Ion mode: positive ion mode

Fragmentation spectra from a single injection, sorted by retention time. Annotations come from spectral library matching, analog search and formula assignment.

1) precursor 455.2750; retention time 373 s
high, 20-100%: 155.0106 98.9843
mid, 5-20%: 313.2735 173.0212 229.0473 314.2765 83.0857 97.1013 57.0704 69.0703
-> Likely formula C21H43O8P ([M+H]+, ion C21H44O8P+). Likely class: Glycerophospholipids.
Fragment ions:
313.2735 = C19H37O3+
229.0473 = C6H14O7P+
173.0212 = C3H10O6P+
155.0106 = C3H8O5P+
98.9843 = H4O4P+
97.1013 = C7H13+
83.0857 = C6H11+
69.0703 = C5H9+
57.0704 = C4H9+

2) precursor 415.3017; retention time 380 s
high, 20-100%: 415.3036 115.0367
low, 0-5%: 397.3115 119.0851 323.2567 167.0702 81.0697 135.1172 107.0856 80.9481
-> Unassigned.

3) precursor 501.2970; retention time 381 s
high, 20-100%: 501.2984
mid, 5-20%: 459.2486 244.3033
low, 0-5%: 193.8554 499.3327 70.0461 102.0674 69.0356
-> Unknown.

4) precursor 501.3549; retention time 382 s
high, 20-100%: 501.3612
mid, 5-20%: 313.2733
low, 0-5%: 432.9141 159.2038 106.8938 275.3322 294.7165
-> Unknown.

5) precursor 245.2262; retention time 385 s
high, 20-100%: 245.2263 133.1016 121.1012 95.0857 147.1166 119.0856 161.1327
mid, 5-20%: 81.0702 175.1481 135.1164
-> The ion is best explained as C18H29+.
Fragment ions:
245.2263 = precursor
175.1481 = C13H19+
161.1327 = C12H17+
147.1166 = C11H15+
135.1164 = C10H15+
133.1016 = C10H13+
121.1012 = C9H13+
119.0856 = C9H11+
95.0857 = C7H11+
81.0702 = C6H9+

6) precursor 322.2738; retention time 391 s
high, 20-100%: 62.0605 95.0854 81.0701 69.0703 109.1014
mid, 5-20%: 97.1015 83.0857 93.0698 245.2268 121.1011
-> N-acylethanolamine; NAE 18:3; C20H35NO2; [M+H]+.
Fragment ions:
245.2268 = C18H29+
121.1011 = C9H13+
109.1014 = C8H13+
97.1015 = C7H13+
95.0854 = C7H11+
93.0698 = C7H9+
83.0857 = C6H11+
81.0701 = C6H9+
69.0703 = C5H9+
62.0605 = C2H8NO+

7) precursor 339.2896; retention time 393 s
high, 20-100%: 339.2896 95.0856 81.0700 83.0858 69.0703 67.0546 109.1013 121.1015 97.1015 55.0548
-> Ion formula C21H39O3+; adduct and structure open. Likely class: Glycerolipids.
Fragment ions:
339.2896 = precursor
121.1015 = C9H13+
109.1013 = C8H13+
97.1015 = C7H13+
95.0856 = C7H11+
83.0858 = C6H11+
81.0700 = C6H9+
69.0703 = C5H9+
67.0546 = C5H7+
55.0548 = C4H7+

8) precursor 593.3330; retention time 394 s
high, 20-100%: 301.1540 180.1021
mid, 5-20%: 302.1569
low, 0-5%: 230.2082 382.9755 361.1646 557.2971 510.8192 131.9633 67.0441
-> Ion formula C33H45N4O6+; adduct and structure open. Likely class: Tetrapyrroles and derivatives.
Fragment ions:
301.1540 = C17H21N2O3+
180.1021 = C10H14NO2+

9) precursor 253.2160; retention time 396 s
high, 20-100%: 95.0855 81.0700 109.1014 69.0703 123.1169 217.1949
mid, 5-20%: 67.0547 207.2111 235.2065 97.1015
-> Ion formula C16H29O2+; adduct and structure open.
Fragment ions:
235.2065 = C16H27O+
217.1949 = C16H25+
207.2111 = C15H27+
123.1169 = C9H15+
109.1014 = C8H13+
97.1015 = C7H13+
95.0855 = C7H11+
81.0700 = C6H9+
69.0703 = C5H9+
67.0547 = C5H7+

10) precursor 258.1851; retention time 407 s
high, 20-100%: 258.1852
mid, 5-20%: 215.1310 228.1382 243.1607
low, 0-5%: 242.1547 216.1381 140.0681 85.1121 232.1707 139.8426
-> Ion formula C17H24NO+; adduct and structure open.
Fragment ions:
258.1852 = precursor
242.1547 = C16H20NO+
232.1707 = C15H22NO+
228.1382 = C15H18NO+
216.1381 = C14H18NO+
215.1310 = C14H17NO+•

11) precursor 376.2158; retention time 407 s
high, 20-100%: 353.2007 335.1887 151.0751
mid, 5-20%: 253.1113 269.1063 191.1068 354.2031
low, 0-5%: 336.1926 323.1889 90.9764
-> No annotation.

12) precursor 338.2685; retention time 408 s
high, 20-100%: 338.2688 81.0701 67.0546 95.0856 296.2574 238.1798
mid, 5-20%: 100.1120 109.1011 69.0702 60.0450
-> Ion formula C20H36NO3+; adduct and structure open.
Fragment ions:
338.2688 = precursor
296.2574 = C18H34NO2+
238.1798 = C14H24NO2+
109.1011 = C8H13+
100.1120 = C6H14N+
95.0856 = C7H11+
81.0701 = C6H9+
69.0702 = C5H9+
67.0546 = C5H7+
60.0450 = C2H6NO+

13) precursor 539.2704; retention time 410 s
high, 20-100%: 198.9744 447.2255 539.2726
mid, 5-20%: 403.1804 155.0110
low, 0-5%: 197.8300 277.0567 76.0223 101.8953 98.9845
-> No annotation.

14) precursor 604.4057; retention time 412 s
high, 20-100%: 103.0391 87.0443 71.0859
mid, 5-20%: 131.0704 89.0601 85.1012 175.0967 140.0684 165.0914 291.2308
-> Likely formula C31H54O10 ([M+NH4]+, ion C31H58NO10+). Likely class: Phenol ethers.
Ranked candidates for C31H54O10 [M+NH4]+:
CCCCCCCCCc1ccc(OCCOCCOCCOCCOCCOCCOCCOCC(=O)O)cc1: 0.50
CCC(C)CCC(CC)c1ccc(OCCOCCOCCOCCOCCOCCOCCOCC(=O)O)cc1: 0.07
not listed: 0.43
Fragment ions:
291.2308 = C19H31O2+
175.0967 = C8H15O4+
165.0914 = C10H13O2+
131.0704 = C6H11O3+
103.0391 = C4H7O3+
89.0601 = C4H9O2+
87.0443 = C4H7O2+
85.1012 = C6H13+
71.0859 = C5H11+

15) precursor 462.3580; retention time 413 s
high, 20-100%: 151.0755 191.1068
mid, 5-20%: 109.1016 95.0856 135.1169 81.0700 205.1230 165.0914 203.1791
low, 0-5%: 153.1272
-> Likely formula C28H44O4 ([M+NH4]+, ion C28H48NO4+). Likely class: Prenol lipids.
Fragment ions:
205.1230 = C13H17O2+
203.1791 = C15H23+
191.1068 = C12H15O2+
165.0914 = C10H13O2+
153.1272 = C10H17O+
151.0755 = C9H11O2+
135.1169 = C10H15+
109.1016 = C8H13+
95.0856 = C7H11+
81.0700 = C6H9+

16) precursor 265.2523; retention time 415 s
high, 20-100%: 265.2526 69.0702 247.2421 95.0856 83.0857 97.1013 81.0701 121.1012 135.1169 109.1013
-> Lipid FA 18:1 (C18H34O2, [M+H-H2O]+), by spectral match. Compound class: fatty acid.
Fragment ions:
265.2526 = precursor
247.2421 = C18H31+
135.1169 = C10H15+
121.1012 = C9H13+
109.1013 = C8H13+
97.1013 = C7H13+
95.0856 = C7H11+
83.0857 = C6H11+
81.0701 = C6H9+
69.0702 = C5H9+

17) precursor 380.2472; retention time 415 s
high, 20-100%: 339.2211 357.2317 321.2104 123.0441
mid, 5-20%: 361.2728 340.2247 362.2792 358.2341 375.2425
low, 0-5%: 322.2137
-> No annotation.

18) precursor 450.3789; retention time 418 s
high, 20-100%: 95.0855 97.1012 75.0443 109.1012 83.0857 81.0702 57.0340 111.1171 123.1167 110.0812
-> Likely formula C24H48O6 ([M+NH4]+, ion C24H52NO6+). Likely class: Fatty Acyls.
Fragment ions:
123.1167 = C9H15+
111.1171 = C8H15+
109.1012 = C8H13+
97.1012 = C7H13+
95.0855 = C7H11+
83.0857 = C6H11+
81.0702 = C6H9+
75.0443 = C3H7O2+
57.0340 = C3H5O+

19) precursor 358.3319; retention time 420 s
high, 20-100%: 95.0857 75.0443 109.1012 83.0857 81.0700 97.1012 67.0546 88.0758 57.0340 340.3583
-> Ion formula C21H44NO3+; adduct and structure open.
Fragment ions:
109.1012 = C8H13+
97.1012 = C7H13+
95.0857 = C7H11+
83.0857 = C6H11+
81.0700 = C6H9+
75.0443 = C3H7O2+
67.0546 = C5H7+
57.0340 = C3H5O+

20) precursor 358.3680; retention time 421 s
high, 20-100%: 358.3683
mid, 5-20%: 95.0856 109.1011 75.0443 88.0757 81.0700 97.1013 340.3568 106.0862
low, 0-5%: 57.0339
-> Ion formula C22H48NO2+; adduct and structure open.
Fragment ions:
358.3683 = precursor
340.3568 = C22H46NO+
109.1011 = C8H13+
97.1013 = C7H13+
95.0856 = C7H11+
81.0700 = C6H9+
75.0443 = C3H7O2+
57.0339 = C3H5O+

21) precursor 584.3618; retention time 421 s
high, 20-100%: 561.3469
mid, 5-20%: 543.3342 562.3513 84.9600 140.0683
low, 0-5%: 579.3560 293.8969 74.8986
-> Unassigned.

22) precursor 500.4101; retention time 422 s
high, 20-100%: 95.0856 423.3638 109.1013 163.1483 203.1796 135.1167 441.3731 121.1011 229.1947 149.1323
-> Tentative composition C32H54NO3+.
Fragment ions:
441.3731 = C30H49O2+
423.3638 = C30H47O+
229.1947 = C17H25+
203.1796 = C15H23+
163.1483 = C12H19+
149.1323 = C11H17+
135.1167 = C10H15+
121.1011 = C9H13+
109.1013 = C8H13+
95.0856 = C7H11+

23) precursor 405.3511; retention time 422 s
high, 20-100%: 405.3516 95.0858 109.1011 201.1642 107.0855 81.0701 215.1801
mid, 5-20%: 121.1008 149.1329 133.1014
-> Ion formula C30H45+; adduct and structure open.
Ranked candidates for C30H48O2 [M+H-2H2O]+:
Ganodermadiol, CC(=CCCC(C)C1CCC2(C)C3=CCC4C(C)(CCC(O)C4(C)C)C3=CCC12C)CO: 0.11
not listed: 0.89
Fragment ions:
405.3516 = precursor
215.1801 = C16H23+
201.1642 = C15H21+
149.1329 = C11H17+
133.1014 = C10H13+
121.1008 = C9H13+
109.1011 = C8H13+
107.0855 = C8H11+
95.0858 = C7H11+
81.0701 = C6H9+

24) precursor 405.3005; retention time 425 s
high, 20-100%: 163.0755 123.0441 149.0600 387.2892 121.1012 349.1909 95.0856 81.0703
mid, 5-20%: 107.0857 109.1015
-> Ion formula C25H41O4+; adduct and structure open. Likely class: Fatty Acyls.
Fragment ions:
387.2892 = C25H39O3+
163.0755 = C10H11O2+
149.0600 = C9H9O2+
123.0441 = C7H7O2+
121.1012 = C9H13+
109.1015 = C8H13+
107.0857 = C8H11+
95.0856 = C7H11+
81.0703 = C6H9+

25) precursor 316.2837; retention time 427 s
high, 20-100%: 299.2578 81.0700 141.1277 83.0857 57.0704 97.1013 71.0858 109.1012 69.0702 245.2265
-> Likely formula C18H34O3 ([M+NH4]+, ion C18H38NO3+). Likely class: Fatty Acyls.
Ranked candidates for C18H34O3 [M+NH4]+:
10-Oxooctadecanoic acid, CCCCCCCCC(=O)CCCCCCCCC(=O)O: 0.30
FA 18:1+1O, CCCCCCCCC1OC1CCCCCCCC(=O)O: 0.11
not listed: 0.59
Fragment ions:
299.2578 = C18H35O3+
245.2265 = C18H29+
141.1277 = C9H17O+
109.1012 = C8H13+
97.1013 = C7H13+
83.0857 = C6H11+
81.0700 = C6H9+
71.0858 = C5H11+
69.0702 = C5H9+
57.0704 = C4H9+

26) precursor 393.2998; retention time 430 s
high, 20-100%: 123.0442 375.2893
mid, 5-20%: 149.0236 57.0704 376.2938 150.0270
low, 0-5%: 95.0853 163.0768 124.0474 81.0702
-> Likely formula C24H40O4 ([M+H]+, ion C24H41O4+).
Ranked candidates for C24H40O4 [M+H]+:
O=C(O)CCCCCCCCCCCCCCCCCc1cc(O)cc(O)c1 (in silico): 0.07
Dihydromerulinic acid A, CCCCCCCCCCCCCCCCCc1cc(O)cc(O)c1C(=O)O: 0.06
18-(2,6-dihydroxyphenyl)octadecanoic acid, O=C(O)CCCCCCCCCCCCCCCCCc1c(O)cccc1O: 0.03
not listed: 0.84
Fragment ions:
375.2893 = C24H39O3+
149.0236 = C8H5O3+
123.0442 = C7H7O2+
95.0853 = C7H11+
57.0704 = C4H9+

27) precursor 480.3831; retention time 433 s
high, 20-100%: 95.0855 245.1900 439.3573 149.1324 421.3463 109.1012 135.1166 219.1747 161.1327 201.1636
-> Tentative composition C32H50NO2+.
Fragment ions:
439.3573 = C30H47O2+
421.3463 = C30H45O+
245.1900 = C17H25O+
219.1747 = C15H23O+
201.1636 = C15H21+
161.1327 = C12H17+
149.1324 = C11H17+
135.1166 = C10H15+
109.1012 = C8H13+
95.0855 = C7H11+

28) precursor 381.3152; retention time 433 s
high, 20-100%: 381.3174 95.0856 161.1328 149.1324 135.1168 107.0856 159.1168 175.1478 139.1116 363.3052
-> Ion formula C27H41O+; adduct and structure open.
Fragment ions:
381.3174 = precursor
363.3052 = C27H39+
175.1478 = C13H19+
161.1328 = C12H17+
159.1168 = C12H15+
149.1324 = C11H17+
139.1116 = C9H15O+
135.1168 = C10H15+
107.0856 = C8H11+
95.0856 = C7H11+

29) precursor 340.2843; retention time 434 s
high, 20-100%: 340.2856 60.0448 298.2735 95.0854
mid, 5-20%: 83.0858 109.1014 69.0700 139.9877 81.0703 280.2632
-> Ion formula C20H38NO3+; adduct and structure open.
Fragment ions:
340.2856 = precursor
298.2735 = C18H36NO2+
280.2632 = C18H34NO+
109.1014 = C8H13+
95.0854 = C7H11+
83.0858 = C6H11+
81.0703 = C6H9+
69.0700 = C5H9+
60.0448 = C2H6NO+

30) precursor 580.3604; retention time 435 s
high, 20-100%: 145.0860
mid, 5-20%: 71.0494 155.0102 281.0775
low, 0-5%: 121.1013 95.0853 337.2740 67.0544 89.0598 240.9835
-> Ion formula C28H55NO9P+; adduct and structure open. Likely class: Glycerophospholipids.
Fragment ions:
281.0775 = C10H18O7P+
155.0102 = C3H8O5P+
145.0860 = C7H13O3+
71.0494 = C4H7O+

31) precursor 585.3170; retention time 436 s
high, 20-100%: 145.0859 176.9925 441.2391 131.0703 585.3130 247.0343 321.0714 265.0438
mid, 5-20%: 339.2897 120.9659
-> Ion formula C28H51NaO9P+; adduct and structure open. This ion alone may not settle the call.
Fragment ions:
585.3130 = precursor
339.2897 = C21H39O3+
265.0438 = C7H15NaO7P+
247.0343 = C7H13NaO6P+
176.9925 = C3H7NaO5P+
145.0859 = C7H13O3+
131.0703 = C6H11O3+

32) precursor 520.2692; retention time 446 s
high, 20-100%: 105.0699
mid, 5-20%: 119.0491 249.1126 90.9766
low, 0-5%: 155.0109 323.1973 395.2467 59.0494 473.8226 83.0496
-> No annotation.

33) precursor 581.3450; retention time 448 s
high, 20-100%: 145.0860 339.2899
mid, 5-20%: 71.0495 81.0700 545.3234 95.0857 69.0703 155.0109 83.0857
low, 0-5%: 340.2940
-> Likely formula C28H53O10P ([M+H]+, ion C28H54O10P+). Likely class: Glycerophospholipids.
Fragment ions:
545.3234 = C28H50O8P+
339.2899 = C21H39O3+
155.0109 = C3H8O5P+
145.0860 = C7H13O3+
95.0857 = C7H11+
83.0857 = C6H11+
81.0700 = C6H9+
71.0495 = C4H7O+
69.0703 = C5H9+

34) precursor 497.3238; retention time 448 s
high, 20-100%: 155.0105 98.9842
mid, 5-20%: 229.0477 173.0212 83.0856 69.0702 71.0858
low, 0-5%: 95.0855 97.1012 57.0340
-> Lipid LPG O-18:1 (C24H49O8P, [M+H]+); chains and positions are not fixed.
Fragment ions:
229.0477 = C6H14O7P+
173.0212 = C3H10O6P+
155.0105 = C3H8O5P+
98.9842 = H4O4P+
97.1012 = C7H13+
95.0855 = C7H11+
83.0856 = C6H11+
71.0858 = C5H11+
69.0702 = C5H9+
57.0340 = C3H5O+

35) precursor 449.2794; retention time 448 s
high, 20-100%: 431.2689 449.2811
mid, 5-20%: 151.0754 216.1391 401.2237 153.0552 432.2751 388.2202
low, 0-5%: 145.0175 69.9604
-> Ion formula C28H37N2O3+; adduct and structure open.
Fragment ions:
449.2811 = precursor
431.2689 = C28H35N2O2+
401.2237 = C26H29N2O2+
216.1391 = C14H18NO+
153.0552 = C8H9O3+
151.0754 = C9H11O2+

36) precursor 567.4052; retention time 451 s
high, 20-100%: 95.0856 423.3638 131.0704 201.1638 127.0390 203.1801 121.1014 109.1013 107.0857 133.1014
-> Ion formula C36H55O5+; adduct and structure open. Likely class: Prenol lipids.
Fragment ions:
423.3638 = C30H47O+
203.1801 = C15H23+
201.1638 = C15H21+
133.1014 = C10H13+
131.0704 = C6H11O3+
127.0390 = C6H7O3+
121.1014 = C9H13+
109.1013 = C8H13+
107.0857 = C8H11+
95.0856 = C7H11+

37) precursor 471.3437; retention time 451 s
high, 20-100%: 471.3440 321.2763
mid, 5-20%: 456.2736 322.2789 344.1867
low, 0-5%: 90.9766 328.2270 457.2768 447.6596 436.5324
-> Unknown.

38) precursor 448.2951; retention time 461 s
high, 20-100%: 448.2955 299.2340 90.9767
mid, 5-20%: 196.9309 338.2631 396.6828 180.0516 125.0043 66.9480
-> Unassigned.
